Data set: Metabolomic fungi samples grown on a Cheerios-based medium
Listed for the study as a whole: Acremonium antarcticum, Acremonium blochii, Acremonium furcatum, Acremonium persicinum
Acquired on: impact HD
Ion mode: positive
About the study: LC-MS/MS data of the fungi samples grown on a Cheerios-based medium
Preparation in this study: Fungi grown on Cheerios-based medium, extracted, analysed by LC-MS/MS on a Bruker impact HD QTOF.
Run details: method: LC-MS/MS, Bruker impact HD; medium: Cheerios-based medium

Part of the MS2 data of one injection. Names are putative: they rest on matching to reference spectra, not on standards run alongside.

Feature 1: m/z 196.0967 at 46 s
137.060 / 999 "C8H9O2+ (loss of C2H5NO)";
91.054 / 649 "C7H7+";
119.048 / 370 "C8H7O+ (loss of C2H7NO2)";
179.071 / 259;
138.061 / 188;
123.079 / 184;
151.076 / 138 "C9H11O2+ (loss of CH3NO)";
109.063 / 95;
92.058 / 73;
97.065 / 68 "C6H9O+ (loss of C4H5NO2)";
110.072 / 68;
175.972 / 62;
137.095 / 59 "C9H13O+ (loss of CHNO2)";
186.935 / 57
-> The ion is C10H14NO3+. Class: Phenols. Estimated probability 1.00.

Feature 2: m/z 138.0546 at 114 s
92.049 / 999 "C6H6N+ (loss of CH2O2)";
120.044 / 675 "C7H6NO+ (loss of H2O)";
65.039 / 207 "C5H5+ (loss of C2H3NO2)";
121.046 / 90;
93.053 / 68;
110.060 / 44
-> C7H7NO2, seen as [M+H]+. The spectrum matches 2-Aminobenzoic acid, Nc1ccccc1C(=O)O (MSI level 2). The isomer 2-Pyridylacetic acid (O=C(O)Cc1ccccn1) fits about as well. Class: Benzenoids > Benzene and substituted derivatives.

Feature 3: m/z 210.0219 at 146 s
164.016 / 999 "C8H6NOS+ (loss of CH2O2)";
136.021 / 230 "C7H6NS+ (loss of C2H2O3)";
192.011 / 177 "C9H6NO2S+ (loss of H2O)";
165.020 / 75;
109.010 / 66 "C6H5S+";
210.021 / 52 "precursor"
-> Ion C9H8NO3S+, likely [M+H]+ of C9H7NO3S; structure open. Estimated probability 1.00.
Possible structures for C9H7NO3S [M+H]+ (probability): 2-(2-oxo-1,3-benzothiazol-3-yl)acetic acid, O=C(O)Cn1c(=O)sc2ccccc21: 0.17; 2-(2-thiophen-2-yl-1,3-oxazol-4-yl)acetic acid, O=C(O)Cc1coc(-c2cccs2)n1: 0.09; something else: 0.74

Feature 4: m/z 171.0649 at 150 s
82.041 / 999;
125.059 / 956 "C7H9O2+ (loss of CH2O2)";
110.037 / 594;
97.065 / 485 "C6H9O+ (loss of C2H2O3)";
83.049 / 202 "C5H7O+ (loss of C3H4O3)";
69.034 / 199 "C4H5O+";
93.033 / 191 "C6H5O+ (loss of C2H6O3)";
111.044 / 189 "C6H7O2+ (loss of C2H4O2)";
65.038 / 149 "C5H5+";
109.063 / 133;
94.042 / 122;
121.029 / 105 "C7H5O2+ (loss of CH6O2)";
169.069 / 100;
123.079 / 89
-> Ion C8H11O4+, likely [M+H]+ of C8H10O4; structure open. Estimated probability 0.97.
Possible structures for C8H10O4 [M+H]+ (probability): Penicillic acid, C=C(C)C(=O)C(=CC(=O)O)OC: 0.46; 5-hydroxy-4-methoxy-5-prop-1-en-2-ylfuran-2-one, C=C(C)C1(O)OC(=O)C=C1OC: 0.08; Aspersclerotiorone G, C=C(OC)C1(O)OC(=O)C=C1C: 0.06; 3-methoxy-6,6-dimethylpyran-2,5-dione, COC1=CC(=O)C(C)(C)OC1=O: 0.05; something else: 0.35

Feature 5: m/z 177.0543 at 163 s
103.053 / 999 "C8H7+ (loss of C2H2O3)";
149.059 / 746 "C9H9O2+ (loss of CO)";
131.048 / 281 "C9H7O+ (loss of CH2O2)";
105.044 / 242;
121.065 / 213 "C8H9O+ (loss of C2O2)";
77.038 / 141 "C6H5+";
95.049 / 121 "C6H7O+ (loss of C4H2O2)";
159.053 / 119;
91.054 / 118 "C7H7+ (loss of C3H2O3)";
177.054 / 105 "precursor";
134.036 / 97;
107.050 / 84 "C7H7O+ (loss of C3H2O2)";
150.061 / 76;
132.051 / 66
-> The ion is C10H9O3+. Estimated probability 1.00.

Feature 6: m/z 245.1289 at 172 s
120.080 / 999 "C8H10N+";
154.073 / 960;
159.092 / 465 "C10H11N2+ (loss of C4H6O2)";
146.060 / 351 "C9H8NO+ (loss of C5H9NO)";
98.060 / 294 "C5H8NO+";
188.071 / 216 "C11H10NO2+ (loss of C3H7N)";
172.111 / 192 "C12H14N+ (loss of C2H3NO2)";
132.080 / 180 "C9H10N+";
245.129 / 180 "precursor";
103.053 / 170 "C8H7+";
153.066 / 168 "C7H9N2O2+ (loss of C7H8)";
70.065 / 164 "C4H8N+";
118.064 / 135 "C8H8N+";
144.080 / 127 "C10H10N+"
-> The ion is C14H17N2O2+. Class: Carboxylic acids and derivatives. Estimated probability 1.00.

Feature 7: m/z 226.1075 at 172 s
150.091 / 999 "C9H12NO+ (loss of C2H4O3)";
106.065 / 299 "C7H8N+";
122.096 / 150 "C8H12N+";
147.043 / 141 "C9H7O2+ (loss of C2H9NO2)";
80.049 / 133 "C5H6N+";
91.054 / 113 "C7H7+";
119.049 / 88 "C8H7O+";
175.039 / 81;
192.041 / 74;
180.101 / 71 "C10H14NO2+ (loss of CH2O2)";
149.022 / 68 "C8H5O3+ (loss of C3H11NO)";
132.080 / 64 "C9H10N+ (loss of C2H6O4)";
151.093 / 55;
101.059 / 53 "C5H9O2+"
-> Ion C11H16NO4+, likely [M+H]+ of C11H15NO4; structure open. Estimated probability 0.91.
Possible structures for C11H15NO4 [M+H]+ (probability): O=C(O)CCCCn1cccc1C(=O)CO (in silico): 0.13; something else: 0.87

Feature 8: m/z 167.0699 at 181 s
167.070 / 999 "precursor";
149.060 / 910 "C9H9O2+ (loss of H2O)";
77.038 / 500 "C6H5+ (loss of C3H6O3)";
105.044 / 464;
95.049 / 413 "C6H7O+ (loss of C3H4O2)";
123.080 / 272;
83.012 / 269 "C4H3O2+ (loss of C5H8O)";
91.054 / 213 "C7H7+ (loss of C2H4O3)";
79.053 / 206 "C6H7+ (loss of C3H4O3)";
103.053 / 189 "C8H7+ (loss of CH2O2 + H2O)";
81.071 / 184;
78.045 / 128;
97.028 / 123 "C5H5O2+ (loss of C4H6O)";
109.065 / 117 "C7H9O+ (loss of C2H2O2)"
-> The ion is C9H11O3+. Estimated probability 1.00.

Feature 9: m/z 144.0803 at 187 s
144.080 / 999 "precursor";
115.054 / 825 "C9H7+ (loss of CH3N)";
117.059 / 477;
91.054 / 365 "C7H7+ (loss of C3H3N)";
142.065 / 253;
116.059 / 166;
127.053 / 109 "C10H7+ (loss of NH3)";
128.056 / 98;
118.067 / 84;
129.055 / 60;
90.046 / 57;
105.044 / 44;
89.038 / 44 "C7H5+ (loss of C3H5N)";
103.055 / 36 "C8H7+ (loss of C2H3N)"
-> The ion is C10H10N+. May be an in-source fragment. Estimated probability 1.00.

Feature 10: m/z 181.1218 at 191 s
119.086 / 999 "C9H11+ (loss of C2H6O2)";
91.054 / 793 "C7H7+ (loss of C4H10O2)";
135.116 / 697 "C10H15+ (loss of CH2O2)";
105.069 / 501 "C8H9+ (loss of C3H8O2)";
107.085 / 452 "C8H11+ (loss of C3H6O2)";
120.092 / 332;
123.081 / 306;
93.070 / 300 "C7H9+ (loss of C4H8O2)";
125.094 / 198;
121.099 / 195;
79.055 / 183 "C6H7+";
117.069 / 152 "C9H9+ (loss of C2H8O2)";
119.061 / 123;
105.046 / 93
-> The ion is C11H17O2+. Estimated probability 0.99.

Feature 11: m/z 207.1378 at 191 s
133.100 / 999 "C10H13+ (loss of C3H6O2)";
119.086 / 601 "C9H11+ (loss of C4H8O2)";
105.069 / 573 "C8H9+";
131.084 / 382 "C10H11+ (loss of C3H8O2)";
161.133 / 272 "C12H17+ (loss of CH2O2)";
134.108 / 262;
117.067 / 255;
91.053 / 247 "C7H7+";
107.085 / 142 "C8H11+";
115.053 / 137;
121.101 / 128 "C9H13+ (loss of C4H6O2)";
129.069 / 128 "C10H9+ (loss of C3H10O2)";
118.077 / 93;
147.116 / 88 "C11H15+ (loss of C2H4O2)"
-> The ion is C13H19O2+. Estimated probability 1.00.
Possible structures (probability): CC1CC2OC(=O)C(C)C2CC=C1CCO as [M+H-H2O]+: 0.06; CC1C(=O)OC2C=CCCC=CCCC21 as [M+H]+: 0.04; C=C(C)C1CC(C)=CC2OC(=O)C(C)C21 as [M+H]+: 0.04; C=CC1C2CC3C(CC12C)OC(=O)C3C as [M+H]+: 0.04; something else: 0.82

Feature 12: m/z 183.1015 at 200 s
154.062 / 999;
153.054 / 731 "C8H9O3+ (loss of C2H6)";
183.101 / 656 "precursor";
123.080 / 241;
91.053 / 196 "C7H7+ (loss of C3H8O3)";
72.081 / 103;
107.049 / 96 "C7H7O+ (loss of C3H8O2)";
124.082 / 96;
97.969 / 88;
95.087 / 84;
137.092 / 77;
79.053 / 69 "C6H7+";
121.101 / 66 "C9H13+ (loss of CH2O3)";
83.013 / 64 "C4H3O2+"
-> Ion C10H15O3+, likely [M+H]+ of C10H14O3; structure open. Estimated probability 0.93.
Possible structures for C10H14O3 [M+H]+ (probability): Germicidin C, CCC(C)c1cc(O)c(C)c(=O)o1: 0.30; 4-hydroxy-3,6-dimethyl-5-propylpyran-2-one, CCCc1c(C)oc(=O)c(C)c1O: 0.10; something else: 0.60

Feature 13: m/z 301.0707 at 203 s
301.070 / 999 "precursor";
257.042 / 872 "C14H9O5+ (loss of C2H4O)";
286.047 / 408;
123.080 / 264;
258.054 / 174;
139.075 / 156;
99.044 / 144 "C5H7O2+";
215.032 / 134 "C12H7O4+ (loss of C4H6O2)";
240.044 / 129;
161.095 / 102;
151.032 / 101;
169.041 / 96;
97.065 / 94;
109.066 / 91
-> The ion is C16H13O6+. Estimated probability 0.99.

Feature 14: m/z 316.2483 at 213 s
298.239 / 999 "C17H32NO3+ (loss of H2O)";
104.106 / 786 "C5H14NO+";
128.107 / 473 "C7H14NO+";
195.138 / 350;
280.228 / 325 "C17H30NO2+ (loss of 2 H2O)";
135.116 / 311 "C10H15+";
69.070 / 242 "C5H9+";
299.242 / 224;
86.097 / 201 "C5H12N+";
83.086 / 182 "C6H11+";
153.127 / 173 "C10H17O+";
107.086 / 149 "C8H11+";
95.085 / 135 "C7H11+";
151.147 / 125 "C11H19+"
-> The ion is C17H34NO4+. Estimated probability 0.99.

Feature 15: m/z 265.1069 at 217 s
139.039 / 999 "C7H7O3+";
83.050 / 656;
203.106 / 563 "C13H15O2+ (loss of CH2O3)";
131.085 / 485 "C10H11+";
160.088 / 469;
159.079 / 421 "C11H11O+";
188.083 / 341;
129.068 / 287;
145.065 / 256 "C10H9O+";
155.083 / 254;
173.093 / 203;
135.043 / 194 "C8H7O2+";
158.074 / 192;
121.102 / 187 "C9H13+"
-> Ion C14H17O5+, likely [M+H]+ of C14H16O5; structure open. Estimated probability 0.95.
Possible structures for C14H16O5 [M+H]+ (probability): Infectopyrone, COc1cc(C(C)=CC(C)=CC(=O)O)oc(=O)c1C: 0.19; something else: 0.81

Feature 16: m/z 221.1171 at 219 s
119.085 / 999 "C9H11+";
113.059 / 969 "C6H9O2+";
105.068 / 424;
133.103 / 409;
91.054 / 389 "C7H7+";
147.117 / 290 "C11H15+ (loss of C2H2O3)";
145.066 / 212;
142.079 / 199;
133.063 / 193 "C9H9O+ (loss of C4H8O2)";
175.113 / 192;
147.079 / 184 "C10H11O+ (loss of C3H6O2)";
161.095 / 180 "C11H13O+ (loss of C2H4O2)";
160.086 / 141;
143.085 / 136 "C11H11+ (loss of C2H6O3)"
-> The ion is C13H17O3+. Estimated probability 1.00.

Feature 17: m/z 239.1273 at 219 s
119.085 / 999 "C9H11+";
105.070 / 544 "C8H9+";
133.101 / 531 "C10H13+";
147.117 / 358 "C11H15+ (loss of C2H4O4)";
91.055 / 321 "C7H7+";
175.112 / 292 "C12H15O+ (loss of CH2O2 + H2O)";
123.080 / 267;
109.065 / 263 "C7H9O+";
160.088 / 248;
133.065 / 231 "C9H9O+";
107.085 / 229 "C8H11+";
147.079 / 200 "C10H11O+ (loss of C3H8O3)";
157.103 / 186;
131.085 / 184 "C10H11+"
-> Ion C13H19O4+, likely [M+H]+ of C13H18O4; structure open. Estimated probability 0.82.

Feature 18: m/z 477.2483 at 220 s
175.112 / 999 "C12H15O+";
113.059 / 811 "C6H9O2+";
147.116 / 432 "C11H15+";
109.064 / 382 "C7H9O+";
119.085 / 337 "C9H11+";
193.122 / 316 "C12H17O2+";
133.100 / 311 "C10H13+";
221.117 / 310 "C13H17O3+";
203.107 / 274 "C13H15O2+";
147.080 / 187 "C10H11O+";
176.114 / 155;
121.101 / 126 "C9H13+";
109.100 / 124 "C8H13+";
177.127 / 121 "C12H17O+"
-> The ion is C26H37O8+. Estimated probability 0.94.

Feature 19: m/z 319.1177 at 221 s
175.039 / 999 "C10H7O3+";
205.048 / 489 "C11H9O4+";
193.049 / 305 "C10H9O4+";
147.044 / 133 "C9H7O2+";
273.112 / 128 "C16H17O4+ (loss of CH2O2)";
176.041 / 113;
301.105 / 102 "C17H17O5+ (loss of H2O)";
119.048 / 96 "C8H7O+";
206.053 / 95;
101.058 / 83 "C5H9O2+";
91.053 / 58 "C7H7+";
123.078 / 57;
125.022 / 46 "C6H5O3+";
283.094 / 41 "C17H15O4+ (loss of 2 H2O)"
-> Ion C17H19O6+, likely [M+H]+ of C17H18O6; structure open. Estimated probability 0.75.
Possible structures for C17H18O6 [M+H]+ (probability): CC(=CCc1c(O)c2c(c(C)c1C=O)COC2=O)CCC(=O)O: 0.10; something else: 0.90

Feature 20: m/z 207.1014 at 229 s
128.061 / 999;
105.069 / 438 "C8H9+";
133.100 / 374 "C10H13+ (loss of C2H2O3)";
123.079 / 348;
129.069 / 318 "C10H9+ (loss of C2H6O3)";
143.085 / 311 "C11H11+ (loss of CH2O2 + H2O)";
174.067 / 295;
83.012 / 294 "C4H3O2+";
146.072 / 248;
91.053 / 222 "C7H7+";
151.075 / 200 "C9H11O2+ (loss of C3H4O)";
115.054 / 200 "C9H7+ (loss of C3H8O3)";
131.049 / 174 "C9H7O+ (loss of C3H8O2)";
117.068 / 170
-> Ion C12H15O3+, likely [M+H]+ of C12H14O3; structure open. Estimated probability 0.92.

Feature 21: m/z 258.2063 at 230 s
155.107 / 999 "C9H15O2+";
240.196 / 922 "C14H26NO2+ (loss of H2O)";
128.107 / 506 "C7H14NO+";
104.106 / 475 "C5H14NO+";
85.101 / 393 "C6H13+";
86.096 / 244 "C5H12N+";
95.085 / 132 "C7H11+";
241.197 / 126;
109.100 / 121 "C8H13+";
137.097 / 96;
123.080 / 93;
69.070 / 85 "C5H9+";
111.080 / 85 "C7H11O+";
156.108 / 71
-> Ion C14H28NO3+, likely [M+H]+ of C14H27NO3; structure open. Estimated probability 0.91.

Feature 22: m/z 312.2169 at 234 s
154.086 / 999 "C8H12NO2+";
121.101 / 372 "C9H13+";
248.200 / 256 "C16H26NO+ (loss of CH2O2 + H2O)";
184.134 / 159 "C10H18NO2+";
83.085 / 157 "C6H11+";
266.211 / 147 "C16H28NO2+ (loss of CH2O2)";
172.097 / 133 "C8H14NO3+";
155.090 / 127;
128.106 / 106 "C7H14NO+";
107.085 / 103 "C8H11+";
123.116 / 100 "C9H15+";
111.079 / 97 "C7H11O+";
294.207 / 97 "C17H28NO3+ (loss of H2O)";
276.196 / 89 "C17H26NO2+ (loss of 2 H2O)"
-> The ion is C17H30NO4+. Estimated probability 0.99.

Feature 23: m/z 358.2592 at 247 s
340.247 / 999 "C19H34NO4+ (loss of H2O)";
104.107 / 932 "C5H14NO+";
298.237 / 538 "C17H32NO3+ (loss of C2H4O2)";
135.117 / 373 "C10H15+";
280.227 / 354 "C17H30NO2+ (loss of C2H6O3)";
128.107 / 300 "C7H14NO+";
176.142 / 231 "C12H18N+";
97.064 / 203 "C6H9O+";
341.247 / 202;
149.134 / 201;
95.086 / 192 "C7H11+";
125.061 / 180 "C7H9O2+";
125.133 / 174 "C9H17+";
299.240 / 159
-> Ion C19H36NO5+, likely [M+H]+ of C19H35NO5; structure open. Estimated probability 0.70.

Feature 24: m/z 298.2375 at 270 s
184.134 / 999 "C10H18NO2+";
135.117 / 739 "C10H15+";
123.116 / 472 "C9H15+";
196.133 / 381 "C11H18NO2+";
107.085 / 320 "C8H11+";
83.084 / 254 "C6H11+";
154.085 / 239 "C8H12NO2+";
206.156 / 238;
81.070 / 237 "C6H9+";
128.109 / 224;
85.063 / 204;
262.215 / 204 "C17H28NO+ (loss of 2 H2O)";
97.064 / 192 "C6H9O+";
69.070 / 189 "C5H9+"
-> The ion is C17H32NO3+. Estimated probability 1.00.

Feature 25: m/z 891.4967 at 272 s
485.214 / 999;
503.224 / 559;
486.219 / 288;
504.228 / 175;
420.188 / 119;
891.494 / 108 "precursor";
457.221 / 101;
389.278 / 81;
258.123 / 78 "C14H16N3O2+";
873.491 / 62 "C46H65N8O9+ (loss of H2O)";
241.094 / 58;
487.217 / 49;
437.193 / 48;
458.217 / 48
-> Ion C46H67N8O10+, likely [M+H]+ of C46H66N8O10; structure open. Class: Peptidomimetics. Estimated probability 0.95.
Possible structures (probability): CCCCCC=CC=CC(O)CCCCCCCC(=O)NC(CCC(N)=O)C(=O)NC1C(=O)NCCC(=O)NC(Cc2c[nH]c3ccccc23)C(=O)NC(CO)C(=O)NCC(=O)OC1C as [M+H-H2O]+: 0.19; CCC=CCC=CCC=CCCCCCCCC(=O)NC(CCC(N)=O)C(=O)NC1C(=O)NCCC(=O)NC(Cc2c[nH]c3ccccc23)C(=O)NC(CO)C(=O)NCC(=O)OC1C as [M+H]+ (in silico): 0.06; something else: 0.75

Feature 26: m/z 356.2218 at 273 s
176.070 / 999 "C10H10NO2+";
158.059 / 320 "C10H8NO+";
133.101 / 280 "C10H13+";
177.074 / 133;
161.132 / 120 "C12H17+";
130.065 / 112 "C9H8N+";
338.212 / 109 "C22H28NO2+ (loss of H2O)";
145.100 / 108 "C11H13+";
186.092 / 93 "C12H12NO+";
105.070 / 88 "C8H9+";
131.085 / 82 "C10H11+";
95.085 / 76 "C7H11+";
97.065 / 73 "C6H9O+";
121.100 / 72 "C9H13+"
-> Best ion formula, uncertain: C22H30NO3+. Estimated probability 0.55.

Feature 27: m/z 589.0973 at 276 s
470.064 / 999;
511.066 / 828 "C28H15O10+ (loss of C2H6O3)";
441.060 / 704 "C25H13O8+";
469.057 / 558;
313.035 / 544 "C16H9O7+";
231.028 / 433 "C12H7O5+";
247.061 / 420 "C13H11O5+";
483.071 / 406 "C27H15O9+";
571.089 / 403 "C30H19O12+ (loss of H2O)";
259.060 / 398 "C14H11O5+";
442.067 / 334;
287.055 / 328 "C15H11O6+";
589.102 / 326 "precursor";
512.069 / 324
-> The ion is C30H21O13+. Estimated probability 0.99.
Possible structures for C30H22O14 [M+H-H2O]+ (probability): Xanthoepocin 130120, COC12OC1(C13OC1(OC)C(=O)c1cc4cc(C)oc(=O)c4c(O)c1C3O)C(O)c1c(cc3cc(C)oc(=O)c3c1O)C2=O: 0.30; Diaporine, COC12OC1(C13OC1(OC)C(=O)c1cc4oc(C)cc(=O)c4c(O)c1C3O)C(O)c1c(cc3oc(C)cc(=O)c3c1O)C2=O: 0.05; something else: 0.65

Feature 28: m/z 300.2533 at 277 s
282.243 / 999 "C17H32NO2+ (loss of H2O)";
104.106 / 571 "C5H14NO+";
197.153 / 536 "C12H21O2+";
128.106 / 497 "C7H14NO+";
137.132 / 225 "C10H17+";
85.101 / 210 "C6H13+";
86.097 / 188 "C5H12N+";
283.247 / 144;
71.084 / 117 "C5H11+";
69.070 / 115 "C5H9+";
130.085 / 100 "C6H12NO2+";
109.100 / 74 "C8H13+";
123.080 / 73;
95.085 / 58 "C7H11+"
-> The ion is C17H34NO3+. Estimated probability 1.00.

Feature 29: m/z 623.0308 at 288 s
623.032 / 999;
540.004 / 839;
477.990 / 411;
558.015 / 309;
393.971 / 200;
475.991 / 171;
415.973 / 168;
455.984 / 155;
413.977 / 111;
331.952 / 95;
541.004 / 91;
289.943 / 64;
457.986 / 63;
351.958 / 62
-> No confident match or formula.

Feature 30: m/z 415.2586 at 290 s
261.125 / 999 "C14H17N2O3+";
243.113 / 947 "C14H15N2O2+";
226.087 / 779 "C14H12NO2+";
379.239 / 627 "C24H31N2O2+ (loss of 2 H2O)";
397.249 / 505 "C24H33N2O3+ (loss of H2O)";
380.226 / 486;
415.258 / 436 "precursor";
255.113 / 426 "C15H15N2O2+";
269.093 / 407;
200.108 / 337 "C13H14NO+";
398.234 / 310 "C24H32NO4+ (loss of NH3)";
201.065 / 299 "C11H9N2O2+";
136.075 / 262 "C8H10NO+";
227.089 / 251
-> The ion is C24H35N2O4+. Estimated probability 0.93.

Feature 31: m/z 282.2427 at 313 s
95.085 / 999 "C7H11+";
194.154 / 935 "C12H20NO+ (loss of C5H12O)";
109.100 / 873 "C8H13+";
182.153 / 636 "C11H20NO+";
264.233 / 579 "C17H30NO+ (loss of H2O)";
282.243 / 561 "precursor";
81.071 / 533 "C6H9+";
137.133 / 352 "C10H17+";
85.101 / 323 "C6H13+";
123.116 / 312 "C9H15+";
208.169 / 303 "C13H22NO+ (loss of C4H10O)";
71.087 / 291;
83.085 / 291 "C6H11+";
197.153 / 258 "C12H21O2+ (loss of C5H11N)"
-> The ion is C17H32NO2+. Estimated probability 1.00.

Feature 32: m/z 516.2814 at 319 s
334.176 / 999 "C17H24N3O4+";
231.149 / 606 "C14H19N2O+";
259.145 / 273 "C15H19N2O2+";
84.081 / 271 "C5H10N+";
155.117 / 267 "C8H15N2O+";
335.180 / 210;
223.108 / 170 "C11H15N2O3+";
183.112 / 107 "C9H15N2O2+";
232.152 / 88;
260.146 / 42;
120.081 / 39;
70.066 / 35;
156.121 / 32;
224.109 / 31
-> Ion C26H38N5O6+, likely [M+H]+ of C26H37N5O6; structure open. Estimated probability 0.90.

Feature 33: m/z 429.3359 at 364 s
147.116 / 999 "C11H15+";
133.101 / 966 "C10H13+";
145.100 / 899 "C11H13+";
159.116 / 872 "C12H15+";
411.327 / 705 "C28H43O2+ (loss of H2O)";
149.131 / 701 "C11H17+";
157.100 / 667 "C12H13+";
131.085 / 601 "C10H11+";
283.242 / 561 "C21H31+";
93.070 / 556;
105.070 / 555 "C8H9+";
185.132 / 555 "C14H17+";
199.148 / 555 "C15H19+";
69.070 / 522
-> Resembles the [M+H-2H2O]+ spectrum of 1beta,3alpha,7alpha-Trihydroxy-5beta-cholan-24-oic Acid (CC(CCC(=O)O)C1CCC2C3C(O)CC4CC(O)CC(O)C4(C)C3CCC12C, m/z 373.2737); the precursor differs by +C4H8. Ion formula C28H45O3+. The link is tentative.

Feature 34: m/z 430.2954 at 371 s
214.107 / 999 "C10H16NO4+";
196.097 / 531 "C10H14NO3+";
170.116 / 332 "C9H16NO2+";
412.283 / 323 "C26H38NO3+ (loss of H2O)";
182.117 / 306 "C10H16NO2+";
340.230 / 204;
161.132 / 151 "C12H17+";
215.110 / 143;
189.091 / 138;
147.081 / 138;
121.102 / 132 "C9H13+";
413.294 / 125;
171.117 / 118;
183.120 / 116
-> [M+H]+ of C26H39NO4; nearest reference CCC(C)c1c(O)c(C(=O)C2C3C(C)CC(C)CC3C=CC2C2(C)OC2C)c(O)n1C, or a close isomer.
